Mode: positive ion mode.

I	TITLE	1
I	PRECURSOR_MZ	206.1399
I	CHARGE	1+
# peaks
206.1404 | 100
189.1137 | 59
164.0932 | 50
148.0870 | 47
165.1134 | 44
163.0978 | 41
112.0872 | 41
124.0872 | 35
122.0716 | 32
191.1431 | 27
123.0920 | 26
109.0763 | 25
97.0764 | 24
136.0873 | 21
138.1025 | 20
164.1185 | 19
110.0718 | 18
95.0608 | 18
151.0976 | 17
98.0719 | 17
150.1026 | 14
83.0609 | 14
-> Ion formula C10H16N5+; adduct and structure open. RT 712 s.
Peaks:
- m/z 83.0609 C4H7N2+
- m/z 95.0608 C5H7N2+
- m/z 97.0764 C5H9N2+
- m/z 98.0719 C4H8N3+
- m/z 109.0763 C6H9N2+
- m/z 110.0718 C5H8N3+
- m/z 112.0872 C5H10N3+
- m/z 122.0716 C6H8N3+
- m/z 123.0920 C7H11N2+
- m/z 124.0872 C6H10N3+
- m/z 136.0873 C7H10N3+
- m/z 138.1025 C7H12N3+
- m/z 148.0870 C8H10N3+
- m/z 150.1026 C8H12N3+
- m/z 151.0976 C7H11N4+
- m/z 163.0978 C8H11N4+
- m/z 164.0932 C7H10N5+
- m/z 164.1185 C9H14N3+
- m/z 165.1134 C8H13N4+
- m/z 189.1137 C10H13N4+
- m/z 206.1404 C10H16N5+ (precursor)

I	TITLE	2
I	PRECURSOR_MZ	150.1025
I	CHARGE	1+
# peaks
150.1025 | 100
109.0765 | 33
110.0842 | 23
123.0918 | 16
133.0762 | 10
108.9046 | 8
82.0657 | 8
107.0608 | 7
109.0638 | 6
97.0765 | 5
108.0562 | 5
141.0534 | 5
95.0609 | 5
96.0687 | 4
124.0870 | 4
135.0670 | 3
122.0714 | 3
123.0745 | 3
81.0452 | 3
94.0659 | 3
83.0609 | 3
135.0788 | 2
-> Ion formula C8H12N3+; adduct and structure open. RT 712 s.
Peaks:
- m/z 81.0452 C4H5N2+
- m/z 82.0657 C5H8N+
- m/z 83.0609 C4H7N2+
- m/z 94.0659 C6H8N+
- m/z 95.0609 C5H7N2+
- m/z 97.0765 C5H9N2+
- m/z 107.0608 C6H7N2+
- m/z 108.0562 C5H6N3+
- m/z 109.0638 C5H7N3+•
- m/z 109.0765 C6H9N2+
- m/z 122.0714 C6H8N3+
- m/z 123.0918 C7H11N2+
- m/z 124.0870 C6H10N3+
- m/z 133.0762 C8H9N2+
- m/z 150.1025 C8H12N3+ (precursor)

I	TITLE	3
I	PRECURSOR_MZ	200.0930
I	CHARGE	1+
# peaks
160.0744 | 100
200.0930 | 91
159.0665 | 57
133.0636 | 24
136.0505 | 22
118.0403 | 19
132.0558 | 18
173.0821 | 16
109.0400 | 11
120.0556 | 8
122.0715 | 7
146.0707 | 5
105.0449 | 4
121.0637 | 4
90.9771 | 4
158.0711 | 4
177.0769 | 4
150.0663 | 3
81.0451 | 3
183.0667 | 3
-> Ion formula C10H10N5+; adduct and structure open. RT 713 s.
Peaks:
- m/z 105.0449 C6H5N2+
- m/z 118.0403 C6H4N3+
- m/z 120.0556 C6H6N3+
- m/z 122.0715 C6H8N3+
- m/z 132.0558 C7H6N3+
- m/z 133.0636 C7H7N3+•
- m/z 146.0707 C8H8N3+
- m/z 159.0665 C8H7N4+
- m/z 160.0744 C8H8N4+•
- m/z 173.0821 C9H9N4+
- m/z 200.0930 C10H10N5+ (precursor)

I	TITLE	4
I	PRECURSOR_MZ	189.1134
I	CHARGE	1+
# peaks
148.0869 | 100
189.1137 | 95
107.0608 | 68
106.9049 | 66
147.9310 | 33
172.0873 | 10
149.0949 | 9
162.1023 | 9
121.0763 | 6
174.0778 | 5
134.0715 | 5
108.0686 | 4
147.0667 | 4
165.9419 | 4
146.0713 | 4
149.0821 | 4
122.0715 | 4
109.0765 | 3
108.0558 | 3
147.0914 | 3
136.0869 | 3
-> Ion formula C10H13N4+; adduct and structure open. RT 713 s.
Peaks:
- m/z 107.0608 C6H7N2+
- m/z 121.0763 C7H9N2+
- m/z 134.0715 C7H8N3+
- m/z 147.0667 C7H7N4+
- m/z 148.0869 C8H10N3+
- m/z 162.1023 C9H12N3+
- m/z 172.0873 C10H10N3+
- m/z 189.1137 C10H13N4+ (precursor)

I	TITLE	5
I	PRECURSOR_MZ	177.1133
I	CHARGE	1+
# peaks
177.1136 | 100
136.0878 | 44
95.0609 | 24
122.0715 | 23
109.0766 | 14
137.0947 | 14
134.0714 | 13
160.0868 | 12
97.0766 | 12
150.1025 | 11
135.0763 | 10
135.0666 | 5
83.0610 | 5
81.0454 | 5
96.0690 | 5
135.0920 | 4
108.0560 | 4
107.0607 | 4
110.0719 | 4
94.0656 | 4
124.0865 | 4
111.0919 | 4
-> Ion formula C9H13N4+; adduct and structure open. RT 714 s.
Peaks:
- m/z 81.0454 C4H5N2+
- m/z 83.0610 C4H7N2+
- m/z 94.0656 C6H8N+
- m/z 95.0609 C5H7N2+
- m/z 97.0766 C5H9N2+
- m/z 107.0607 C6H7N2+
- m/z 108.0560 C5H6N3+
- m/z 109.0766 C6H9N2+
- m/z 110.0719 C5H8N3+
- m/z 111.0919 C6H11N2+
- m/z 122.0715 C6H8N3+
- m/z 124.0865 C6H10N3+
- m/z 134.0714 C7H8N3+
- m/z 135.0666 C6H7N4+
- m/z 135.0920 C8H11N2+
- m/z 136.0878 C7H10N3+
- m/z 137.0947 C7H11N3+•
- m/z 150.1025 C8H12N3+
- m/z 160.0868 C9H10N3+
- m/z 177.1136 C9H13N4+ (precursor)

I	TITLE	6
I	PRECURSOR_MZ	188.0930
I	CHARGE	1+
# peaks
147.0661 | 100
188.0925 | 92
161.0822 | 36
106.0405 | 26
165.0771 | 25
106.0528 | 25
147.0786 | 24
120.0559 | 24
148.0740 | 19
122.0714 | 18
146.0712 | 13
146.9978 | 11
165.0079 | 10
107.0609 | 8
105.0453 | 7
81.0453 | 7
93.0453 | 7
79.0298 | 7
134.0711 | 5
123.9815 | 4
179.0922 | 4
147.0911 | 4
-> Ion formula C9H10N5+; adduct and structure open. RT 714 s.
Peaks:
- m/z 79.0298 C4H3N2+
- m/z 81.0453 C4H5N2+
- m/z 93.0453 C5H5N2+
- m/z 105.0453 C6H5N2+
- m/z 106.0405 C5H4N3+
- m/z 106.0528 C6H6N2+•
- m/z 107.0609 C6H7N2+
- m/z 120.0559 C6H6N3+
- m/z 122.0714 C6H8N3+
- m/z 134.0711 C7H8N3+
- m/z 146.0712 C8H8N3+
- m/z 147.0661 C7H7N4+
- m/z 147.0786 C8H9N3+•
- m/z 148.0740 C7H8N4+•
- m/z 161.0822 C8H9N4+
- m/z 188.0925 C9H10N5+ (precursor)

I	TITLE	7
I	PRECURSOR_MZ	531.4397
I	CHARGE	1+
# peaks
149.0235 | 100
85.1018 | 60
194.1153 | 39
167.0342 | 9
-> Ion formula C34H59O4+; adduct and structure open. Likely class: Benzene and substituted derivatives. RT 714 s.
Peaks:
- m/z 85.1018 C6H13+
- m/z 149.0235 C8H5O3+
- m/z 167.0342 C8H7O4+

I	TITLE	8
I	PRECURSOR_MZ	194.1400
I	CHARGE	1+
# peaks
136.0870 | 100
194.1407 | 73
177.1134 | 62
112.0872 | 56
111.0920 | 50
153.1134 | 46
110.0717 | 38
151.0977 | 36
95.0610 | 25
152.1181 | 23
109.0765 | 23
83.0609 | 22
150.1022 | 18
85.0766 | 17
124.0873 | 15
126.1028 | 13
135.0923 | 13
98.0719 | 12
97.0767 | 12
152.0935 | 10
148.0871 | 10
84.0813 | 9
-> Ion formula C9H16N5+; adduct and structure open. RT 714 s.
Peaks:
- m/z 83.0609 C4H7N2+
- m/z 84.0813 C5H10N+
- m/z 85.0766 C4H9N2+
- m/z 95.0610 C5H7N2+
- m/z 97.0767 C5H9N2+
- m/z 98.0719 C4H8N3+
- m/z 109.0765 C6H9N2+
- m/z 110.0717 C5H8N3+
- m/z 111.0920 C6H11N2+
- m/z 112.0872 C5H10N3+
- m/z 124.0873 C6H10N3+
- m/z 126.1028 C6H12N3+
- m/z 135.0923 C8H11N2+
- m/z 136.0870 C7H10N3+
- m/z 148.0871 C8H10N3+
- m/z 150.1022 C8H12N3+
- m/z 151.0977 C7H11N4+
- m/z 152.0935 C6H10N5+
- m/z 152.1181 C8H14N3+
- m/z 153.1134 C7H13N4+
- m/z 194.1407 C9H16N5+ (precursor)

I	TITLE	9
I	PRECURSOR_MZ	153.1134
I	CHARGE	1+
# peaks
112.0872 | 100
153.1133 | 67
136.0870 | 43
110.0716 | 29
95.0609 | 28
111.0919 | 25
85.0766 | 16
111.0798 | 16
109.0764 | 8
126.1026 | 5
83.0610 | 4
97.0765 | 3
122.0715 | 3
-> Ion formula C7H13N4+; adduct and structure open. RT 715 s.
Peaks:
- m/z 85.0766 C4H9N2+
- m/z 95.0609 C5H7N2+
- m/z 109.0764 C6H9N2+
- m/z 110.0716 C5H8N3+
- m/z 111.0919 C6H11N2+
- m/z 112.0872 C5H10N3+
- m/z 126.1026 C6H12N3+
- m/z 136.0870 C7H10N3+
- m/z 153.1133 C7H13N4+ (precursor)

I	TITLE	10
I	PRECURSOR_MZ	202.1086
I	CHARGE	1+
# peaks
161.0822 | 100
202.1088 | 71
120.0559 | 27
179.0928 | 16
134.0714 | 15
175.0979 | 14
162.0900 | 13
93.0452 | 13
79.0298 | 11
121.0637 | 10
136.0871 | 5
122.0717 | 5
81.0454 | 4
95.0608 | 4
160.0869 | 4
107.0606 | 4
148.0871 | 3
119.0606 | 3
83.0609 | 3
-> Ion formula C10H12N5+; adduct and structure open. RT 715 s.
Peaks:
- m/z 79.0298 C4H3N2+
- m/z 93.0452 C5H5N2+
- m/z 120.0559 C6H6N3+
- m/z 121.0637 C6H7N3+•
- m/z 122.0717 C6H8N3+
- m/z 134.0714 C7H8N3+
- m/z 136.0871 C7H10N3+
- m/z 161.0822 C8H9N4+
- m/z 162.0900 C8H10N4+•
- m/z 175.0979 C9H11N4+
- m/z 202.1088 C10H12N5+ (precursor)

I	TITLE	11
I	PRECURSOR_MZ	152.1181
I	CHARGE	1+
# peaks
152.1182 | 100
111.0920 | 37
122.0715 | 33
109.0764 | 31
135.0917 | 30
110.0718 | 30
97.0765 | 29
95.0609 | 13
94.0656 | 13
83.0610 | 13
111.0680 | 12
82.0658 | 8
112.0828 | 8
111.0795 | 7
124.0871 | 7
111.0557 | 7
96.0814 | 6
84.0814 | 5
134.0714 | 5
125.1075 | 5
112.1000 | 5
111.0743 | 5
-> Ion formula C8H14N3+; adduct and structure open. RT 715 s.
Peaks:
- m/z 82.0658 C5H8N+
- m/z 83.0610 C4H7N2+
- m/z 84.0814 C5H10N+
- m/z 94.0656 C6H8N+
- m/z 95.0609 C5H7N2+
- m/z 96.0814 C6H10N+
- m/z 97.0765 C5H9N2+
- m/z 109.0764 C6H9N2+
- m/z 110.0718 C5H8N3+
- m/z 111.0920 C6H11N2+
- m/z 122.0715 C6H8N3+
- m/z 124.0871 C6H10N3+
- m/z 125.1075 C7H13N2+
- m/z 135.0917 C8H11N2+
- m/z 152.1182 C8H14N3+ (precursor)

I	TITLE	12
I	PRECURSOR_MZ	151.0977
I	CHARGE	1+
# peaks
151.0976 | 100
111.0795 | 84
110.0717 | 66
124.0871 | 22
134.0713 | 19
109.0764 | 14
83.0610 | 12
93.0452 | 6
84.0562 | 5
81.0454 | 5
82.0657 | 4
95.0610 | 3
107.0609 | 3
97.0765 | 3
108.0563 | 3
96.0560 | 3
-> Ion formula C7H11N4+; adduct and structure open. RT 716 s.
Peaks:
- m/z 81.0454 C4H5N2+
- m/z 82.0657 C5H8N+
- m/z 83.0610 C4H7N2+
- m/z 84.0562 C3H6N3+
- m/z 93.0452 C5H5N2+
- m/z 109.0764 C6H9N2+
- m/z 110.0717 C5H8N3+
- m/z 124.0871 C6H10N3+
- m/z 134.0713 C7H8N3+
- m/z 151.0976 C7H11N4+ (precursor)

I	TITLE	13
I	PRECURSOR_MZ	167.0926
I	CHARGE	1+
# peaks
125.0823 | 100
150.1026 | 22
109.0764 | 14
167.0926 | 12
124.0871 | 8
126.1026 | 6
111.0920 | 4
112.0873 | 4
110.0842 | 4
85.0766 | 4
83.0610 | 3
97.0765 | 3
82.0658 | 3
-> C7H11N4O+; most likely C7H10N4O as [M+H]+. No structure assigned. Likely class: Organonitrogen compounds. RT 716 s.
Ranked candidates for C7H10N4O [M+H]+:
- CC(=O)Nc1nc(C)nc(C)n1 (in silico): 0.06
- CC(=O)Nc1nnc(C)c(C)n1 (in silico): 0.05
- N-[6-(methylamino)pyrimidin-4-yl]acetamide, CNc1cc(NC(C)=O)ncn1: 0.04
- something else: 0.85
Peaks:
- m/z 109.0764 C6H9N2+
- m/z 111.0920 C6H11N2+
- m/z 112.0873 C5H10N3+
- m/z 124.0871 C6H10N3+
- m/z 125.0823 C5H9N4+
- m/z 167.0926 C7H11N4O+ (precursor)

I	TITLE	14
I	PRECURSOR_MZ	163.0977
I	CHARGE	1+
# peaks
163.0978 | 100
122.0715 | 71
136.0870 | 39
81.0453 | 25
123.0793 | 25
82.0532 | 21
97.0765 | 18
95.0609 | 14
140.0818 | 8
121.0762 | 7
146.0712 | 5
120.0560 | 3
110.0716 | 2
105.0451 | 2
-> Ion formula C8H11N4+; adduct and structure open. RT 717 s.
Peaks:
- m/z 81.0453 C4H5N2+
- m/z 95.0609 C5H7N2+
- m/z 97.0765 C5H9N2+
- m/z 120.0560 C6H6N3+
- m/z 121.0762 C7H9N2+
- m/z 122.0715 C6H8N3+
- m/z 123.0793 C6H9N3+•
- m/z 136.0870 C7H10N3+
- m/z 146.0712 C8H8N3+
- m/z 163.0978 C8H11N4+ (precursor)

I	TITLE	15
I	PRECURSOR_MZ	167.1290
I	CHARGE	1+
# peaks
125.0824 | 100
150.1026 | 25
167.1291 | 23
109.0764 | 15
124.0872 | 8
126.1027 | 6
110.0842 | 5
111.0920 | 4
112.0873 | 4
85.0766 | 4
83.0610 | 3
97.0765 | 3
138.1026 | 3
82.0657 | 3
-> C8H15N4+; most likely C8H14N4 as [M+H]+. No structure assigned. RT 717 s.
Peaks:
- m/z 85.0766 C4H9N2+
- m/z 109.0764 C6H9N2+
- m/z 111.0920 C6H11N2+
- m/z 112.0873 C5H10N3+
- m/z 124.0872 C6H10N3+
- m/z 125.0824 C5H9N4+
- m/z 126.1027 C6H12N3+
- m/z 150.1026 C8H12N3+
- m/z 167.1291 C8H15N4+ (precursor)

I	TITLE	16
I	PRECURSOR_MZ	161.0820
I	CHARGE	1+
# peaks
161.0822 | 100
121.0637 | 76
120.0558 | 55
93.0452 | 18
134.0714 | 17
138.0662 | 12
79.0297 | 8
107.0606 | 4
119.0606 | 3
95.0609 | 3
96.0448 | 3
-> Ion formula C8H9N4+; adduct and structure open. RT 718 s.
Peaks:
- m/z 79.0297 C4H3N2+
- m/z 93.0452 C5H5N2+
- m/z 107.0606 C6H7N2+
- m/z 119.0606 C7H7N2+
- m/z 120.0558 C6H6N3+
- m/z 121.0637 C6H7N3+•
- m/z 134.0714 C7H8N3+
- m/z 161.0822 C8H9N4+ (precursor)

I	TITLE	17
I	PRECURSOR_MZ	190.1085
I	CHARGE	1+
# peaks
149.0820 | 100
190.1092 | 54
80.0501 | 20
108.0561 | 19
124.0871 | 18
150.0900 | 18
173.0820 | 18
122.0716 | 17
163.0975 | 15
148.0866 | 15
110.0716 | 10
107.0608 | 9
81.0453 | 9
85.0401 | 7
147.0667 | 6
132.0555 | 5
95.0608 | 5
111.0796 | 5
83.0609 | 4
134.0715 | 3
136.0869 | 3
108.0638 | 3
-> Ion formula C9H12N5+; adduct and structure open. RT 718 s.
Peaks:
- m/z 80.0501 C5H6N+
- m/z 81.0453 C4H5N2+
- m/z 95.0608 C5H7N2+
- m/z 107.0608 C6H7N2+
- m/z 108.0561 C5H6N3+
- m/z 110.0716 C5H8N3+
- m/z 122.0716 C6H8N3+
- m/z 124.0871 C6H10N3+
- m/z 132.0555 C7H6N3+
- m/z 147.0667 C7H7N4+
- m/z 148.0866 C8H10N3+
- m/z 149.0820 C7H9N4+
- m/z 150.0900 C7H10N4+•
- m/z 163.0975 C8H11N4+
- m/z 173.0820 C9H9N4+
- m/z 190.1092 C9H12N5+ (precursor)

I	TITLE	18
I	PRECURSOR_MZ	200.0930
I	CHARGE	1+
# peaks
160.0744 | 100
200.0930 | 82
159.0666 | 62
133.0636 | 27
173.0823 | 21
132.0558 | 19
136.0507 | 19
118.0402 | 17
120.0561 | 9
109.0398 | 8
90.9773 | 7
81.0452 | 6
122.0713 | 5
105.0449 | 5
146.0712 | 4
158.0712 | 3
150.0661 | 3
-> Ion formula C10H10N5+; adduct and structure open. RT 718 s.
Peaks:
- m/z 81.0452 C4H5N2+
- m/z 105.0449 C6H5N2+
- m/z 118.0402 C6H4N3+
- m/z 120.0561 C6H6N3+
- m/z 122.0713 C6H8N3+
- m/z 132.0558 C7H6N3+
- m/z 133.0636 C7H7N3+•
- m/z 146.0712 C8H8N3+
- m/z 159.0666 C8H7N4+
- m/z 160.0744 C8H8N4+•
- m/z 173.0823 C9H9N4+
- m/z 200.0930 C10H10N5+ (precursor)

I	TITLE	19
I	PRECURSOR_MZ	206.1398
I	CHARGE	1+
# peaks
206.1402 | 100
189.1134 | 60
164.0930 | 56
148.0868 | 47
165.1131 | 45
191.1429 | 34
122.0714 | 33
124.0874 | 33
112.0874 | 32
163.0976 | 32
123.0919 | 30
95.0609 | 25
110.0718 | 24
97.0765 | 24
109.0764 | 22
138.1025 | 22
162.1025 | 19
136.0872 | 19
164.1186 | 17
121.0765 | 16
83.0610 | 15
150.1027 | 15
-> Ion formula C10H16N5+; adduct and structure open. RT 718 s.
Peaks:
- m/z 83.0610 C4H7N2+
- m/z 95.0609 C5H7N2+
- m/z 97.0765 C5H9N2+
- m/z 109.0764 C6H9N2+
- m/z 110.0718 C5H8N3+
- m/z 112.0874 C5H10N3+
- m/z 121.0765 C7H9N2+
- m/z 122.0714 C6H8N3+
- m/z 123.0919 C7H11N2+
- m/z 124.0874 C6H10N3+
- m/z 136.0872 C7H10N3+
- m/z 138.1025 C7H12N3+
- m/z 148.0868 C8H10N3+
- m/z 150.1027 C8H12N3+
- m/z 162.1025 C9H12N3+
- m/z 163.0976 C8H11N4+
- m/z 164.0930 C7H10N5+
- m/z 164.1186 C9H14N3+
- m/z 165.1131 C8H13N4+
- m/z 189.1134 C10H13N4+
- m/z 206.1402 C10H16N5+ (precursor)

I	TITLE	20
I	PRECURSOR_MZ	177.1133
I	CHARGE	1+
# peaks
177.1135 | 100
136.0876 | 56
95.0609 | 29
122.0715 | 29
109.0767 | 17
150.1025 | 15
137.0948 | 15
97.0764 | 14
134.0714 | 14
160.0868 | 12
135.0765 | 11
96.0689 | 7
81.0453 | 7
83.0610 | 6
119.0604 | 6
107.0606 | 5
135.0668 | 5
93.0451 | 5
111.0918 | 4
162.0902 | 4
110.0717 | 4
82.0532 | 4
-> Ion formula C9H13N4+; adduct and structure open. RT 719 s.
Peaks:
- m/z 81.0453 C4H5N2+
- m/z 83.0610 C4H7N2+
- m/z 93.0451 C5H5N2+
- m/z 95.0609 C5H7N2+
- m/z 97.0764 C5H9N2+
- m/z 107.0606 C6H7N2+
- m/z 109.0767 C6H9N2+
- m/z 110.0717 C5H8N3+
- m/z 111.0918 C6H11N2+
- m/z 119.0604 C7H7N2+
- m/z 122.0715 C6H8N3+
- m/z 134.0714 C7H8N3+
- m/z 135.0668 C6H7N4+
- m/z 136.0876 C7H10N3+
- m/z 137.0948 C7H11N3+•
- m/z 150.1025 C8H12N3+
- m/z 160.0868 C9H10N3+
- m/z 177.1135 C9H13N4+ (precursor)

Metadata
Source given for the study: environmental samples
MS platform: Q Exactive
Preparation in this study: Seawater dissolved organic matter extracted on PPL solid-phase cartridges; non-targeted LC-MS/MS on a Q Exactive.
Extract: PPL solid-phase extraction
Material: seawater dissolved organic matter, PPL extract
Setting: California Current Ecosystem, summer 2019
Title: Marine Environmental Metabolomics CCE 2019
